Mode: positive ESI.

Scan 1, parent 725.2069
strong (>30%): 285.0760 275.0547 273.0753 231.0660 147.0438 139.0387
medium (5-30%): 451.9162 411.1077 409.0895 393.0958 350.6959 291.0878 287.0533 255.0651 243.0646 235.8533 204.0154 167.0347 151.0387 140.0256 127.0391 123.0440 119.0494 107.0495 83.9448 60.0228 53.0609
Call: Fragments: 285.0760 C16H13O5+, 275.0547 C14H11O6+, 273.0753 C15H13O5+, 231.0660 C13H11O4+, 147.0438 C9H7O2+, 139.0387 C7H7O3+. Ion C36H37O16+, likely [M+H]+ of C36H36O16; structure open. Class: Flavonoids. Estimated probability 0.98. Retention 220 s.
Structure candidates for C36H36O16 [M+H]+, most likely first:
OCC1OC(OC2Cc3c(O)cc(O)c(C4c5c(O)cc(O)cc5OC(c5ccc(O)cc5)C4O)c3OC2c2ccc(O)c(O)c2)C(O)C(O)C1O, p=0.09
OCC1OC(OC2C(c3ccc(O)cc3)Oc3cc(O)cc(O)c3C2c2c(O)cc(O)c3c2OC(c2ccc(O)c(O)c2)C(O)C3)C(O)C(O)C1O, p=0.04
not listed, p=0.87

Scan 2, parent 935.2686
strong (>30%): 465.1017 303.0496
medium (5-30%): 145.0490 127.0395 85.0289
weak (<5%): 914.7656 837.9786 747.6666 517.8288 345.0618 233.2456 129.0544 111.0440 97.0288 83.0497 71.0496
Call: Ion C39H51O26+, likely [M+H]+ of C39H50O26; structure open. Estimated probability 0.97. Retention 238 s.
Structure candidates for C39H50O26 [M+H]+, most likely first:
CC1OC(OCC2OC(Oc3c(-c4ccc(O)c(O)c4)oc4cc(OC5OC(CO)C(O)C(O)C5O)cc(O)c4c3=O)C(OC3OC(CO)C(O)C(O)C3O)C(O)C2O)C(O)C(O)C1O (in silico), p=0.06
CC1OC(OCC2OC(Oc3c(-c4ccc(O)c(O)c4)oc4cc(OC5OC(CO)C(O)C(O)C5OC5OC(CO)C(O)C(O)C5O)cc(O)c4c3=O)C(O)C(O)C2O)C(O)C(O)C1O, p=0.05
CC1OC(OCC2OC(OC3C(OC4C(Oc5c(-c6ccc(O)c(O)c6)oc6cc(O)cc(O)c6c5=O)OC(CO)C(O)C4O)OC(CO)C(O)C3O)C(O)C(O)C2O)C(O)C(O)C1O, p=0.04
CC1OC(Oc2c(-c3ccc(O)c(O)c3)oc3cc(OC4OC(COC5OC(CO)C(O)C(O)C5O)C(O)C(O)C4O)cc(O)c3c2=O)C(O)C(O)C1OC1OC(CO)C(O)C(O)C1O, p=0.04
not listed, p=0.81

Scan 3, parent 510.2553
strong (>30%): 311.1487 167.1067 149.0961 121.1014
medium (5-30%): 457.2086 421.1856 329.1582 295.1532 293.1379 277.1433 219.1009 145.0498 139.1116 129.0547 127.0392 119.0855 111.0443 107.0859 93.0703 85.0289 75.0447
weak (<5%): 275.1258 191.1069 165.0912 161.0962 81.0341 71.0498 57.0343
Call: Ion C22H40NO12+, likely [M+NH4]+ of C22H36O12; structure open. Estimated probability 0.91. Retention 255 s.

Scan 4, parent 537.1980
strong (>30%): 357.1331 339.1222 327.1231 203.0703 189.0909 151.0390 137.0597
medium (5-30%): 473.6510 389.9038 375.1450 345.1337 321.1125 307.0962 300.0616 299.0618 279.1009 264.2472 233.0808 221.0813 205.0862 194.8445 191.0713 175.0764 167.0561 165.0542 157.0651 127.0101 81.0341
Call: Ion C26H33O12+, likely [M+H]+ of C26H32O12; structure open. Class: Lignan glycosides. Estimated probability 0.97. Retention 260 s.
Structure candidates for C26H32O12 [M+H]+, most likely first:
1-Hydroxypinoresinol 1-O-glucoside, COc1cc(C2OCC3(OC4OC(CO)C(O)C(O)C4O)C(c4ccc(O)c(OC)c4)OCC23)ccc1O, p=0.22
COc1cc(C2OCC(C(=O)c3ccc(OC4OC(CO)C(O)C(O)C4O)c(OC)c3)C2CO)ccc1O, p=0.07
not listed, p=0.71

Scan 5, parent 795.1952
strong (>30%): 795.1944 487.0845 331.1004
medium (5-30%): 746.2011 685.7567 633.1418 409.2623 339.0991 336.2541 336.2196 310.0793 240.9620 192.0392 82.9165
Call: Ion formula C33H40NaO21+; adduct and structure open. Estimated probability 1.00. Retention 244 s.
Structure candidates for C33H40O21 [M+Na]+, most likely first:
CC1OC(Oc2cc(O)c3c(=O)c(OC4OC(CO)C(O)C(O)C4O)c(-c4ccc(O)c(O)c4)oc3c2)C(O)C(O)C1OC1OC(CO)C(O)C(O)C1O, p=0.08
CC1OC(Oc2c(-c3ccc(O)c(O)c3)oc3cc(OC4OC(CO)C(O)C(O)C4O)cc(O)c3c2=O)C(OC2OC(CO)C(O)C(O)C2O)C(O)C1O, p=0.07
CC1OC(Oc2c(-c3ccc(O)c(O)c3)oc3cc(OC4OC(CO)C(O)C(O)C4O)cc(O)c3c2=O)C(O)C(O)C1OC1OC(CO)C(O)C(O)C1O, p=0.06
not listed, p=0.79

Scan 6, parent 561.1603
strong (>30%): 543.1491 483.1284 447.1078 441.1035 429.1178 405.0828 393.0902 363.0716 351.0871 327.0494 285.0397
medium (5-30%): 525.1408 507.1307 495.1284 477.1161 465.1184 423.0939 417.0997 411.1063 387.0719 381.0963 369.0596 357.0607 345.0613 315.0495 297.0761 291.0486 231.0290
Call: Ion C27H29O13+, likely [M+H]+ of C27H28O13; structure open. Estimated probability 0.77. Retention 220 s.

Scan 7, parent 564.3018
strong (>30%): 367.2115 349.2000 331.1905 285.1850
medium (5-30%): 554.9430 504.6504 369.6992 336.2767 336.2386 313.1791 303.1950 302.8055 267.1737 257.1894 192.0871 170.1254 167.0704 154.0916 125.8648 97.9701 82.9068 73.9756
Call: Ion C26H46NO12+, likely [M+NH4]+ of C26H42O12; structure open. Estimated probability 0.96. Retention 242 s.

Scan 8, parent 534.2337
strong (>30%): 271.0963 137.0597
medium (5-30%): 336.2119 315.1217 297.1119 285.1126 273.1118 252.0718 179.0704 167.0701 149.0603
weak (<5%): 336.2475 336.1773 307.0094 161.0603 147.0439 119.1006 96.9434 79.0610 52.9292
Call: Ion C27H36NO10+, likely [M+NH4]+ of C27H32O10; structure open. Estimated probability 0.96. Retention 256 s.
Structure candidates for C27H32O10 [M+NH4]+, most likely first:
COc1cc(C(O)C(CO)Oc2ccc(C(O)C(CO)c3ccc(O)c(OC)c3)cc2OC)ccc1O, p=0.44
COc1cc(C(O)C(CO)Oc2ccc(C(O)C(CO)Oc3ccccc3OC)cc2OC)ccc1O, p=0.06
not listed, p=0.50

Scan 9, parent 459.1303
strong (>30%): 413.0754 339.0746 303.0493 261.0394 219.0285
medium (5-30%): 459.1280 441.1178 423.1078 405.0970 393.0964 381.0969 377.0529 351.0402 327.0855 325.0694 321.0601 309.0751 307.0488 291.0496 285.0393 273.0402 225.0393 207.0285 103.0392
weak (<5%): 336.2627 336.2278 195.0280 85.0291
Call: Ion formula C23H23O10+; adduct and structure open. Estimated probability 0.99. Retention 220 s.

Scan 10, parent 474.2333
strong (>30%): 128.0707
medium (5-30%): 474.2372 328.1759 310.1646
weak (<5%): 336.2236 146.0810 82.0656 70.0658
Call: Formula only (level 4): ion C22H36NO10+; adduct uncertain. Retention 232 s.

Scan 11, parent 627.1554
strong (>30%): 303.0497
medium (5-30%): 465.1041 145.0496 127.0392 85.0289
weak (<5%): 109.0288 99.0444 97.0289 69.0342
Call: [M+H]+ of C27H30O17: Quercetin 3-O-sophoroside, O=c1c(OC2OC(CO)C(O)C(O)C2OC2OC(CO)C(O)C(O)C2O)c(-c2ccc(O)c(O)c2)oc2cc(O)cc(O)c12, or an isomer much like it. Estimated probability 0.94. Retention 244 s.
Structure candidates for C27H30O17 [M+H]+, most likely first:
q-Gal-glu, O=c1c(OC2OC(CO)C(O)C(O)C2O)c(-c2ccc(O)c(O)c2)oc2cc(OC3OC(CO)C(O)C(O)C3O)cc(O)c12, p=0.24
Quercetin 3-gentiobioside, O=c1c(OC2OC(COC3OC(CO)C(O)C(O)C3O)C(O)C(O)C2O)c(-c2ccc(O)c(O)c2)oc2cc(O)cc(O)c12, p=0.07
Quercetin 3-O-sophoroside, O=c1c(OC2OC(CO)C(O)C(O)C2OC2OC(CO)C(O)C(O)C2O)c(-c2ccc(O)c(O)c2)oc2cc(O)cc(O)c12, p=0.07
Quercetin-3,4'-O-di-beta-glucoside, O=c1c(OC2OC(CO)C(O)C(O)C2O)c(-c2ccc(OC3OC(CO)C(O)C(O)C3O)c(O)c2)oc2cc(O)cc(O)c12, p=0.04
Quercetin 3-beta-laminaribioside, O=c1c(OC2OC(CO)C(O)C(OC3OC(CO)C(O)C(O)C3O)C2O)c(-c2ccc(O)c(O)c2)oc2cc(O)cc(O)c12, p=0.04
not listed, p=0.54

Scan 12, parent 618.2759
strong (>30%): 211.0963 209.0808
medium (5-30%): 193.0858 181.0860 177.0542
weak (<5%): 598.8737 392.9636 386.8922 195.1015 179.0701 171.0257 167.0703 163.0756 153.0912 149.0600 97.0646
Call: Assigned ions: 211.0963 C11H15O4+, 209.0808 C11H13O4+, 193.0858 C11H13O3+, 177.0542 C10H9O3+. Ion C28H44NO14+, likely [M+NH4]+ of C28H40O14; structure open. Estimated probability 1.00. Retention 254 s.
Structure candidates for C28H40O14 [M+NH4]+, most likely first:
COc1cc(C(OC2OC(CO)C(O)C(O)C2O)C(CO)Oc2c(OC)cc(CCCO)cc2OC)cc(OC)c1O (in silico), p=0.06
COc1cc(CCCO)cc(OC)c1OC(CO)C(O)c1cc(OC)c(OC2OC(CO)C(O)C(O)C2O)c(OC)c1 (in silico), p=0.04
COc1cc(C(O)C(COC2OC(CO)C(O)C(O)C2O)Oc2c(OC)cc(CCCO)cc2OC)cc(OC)c1O (in silico), p=0.03
not listed, p=0.87

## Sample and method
Organism: Acacia paradoxa
Instrument: Orbitrap Fusion
Setting: botanical garden, adult live plants
Study: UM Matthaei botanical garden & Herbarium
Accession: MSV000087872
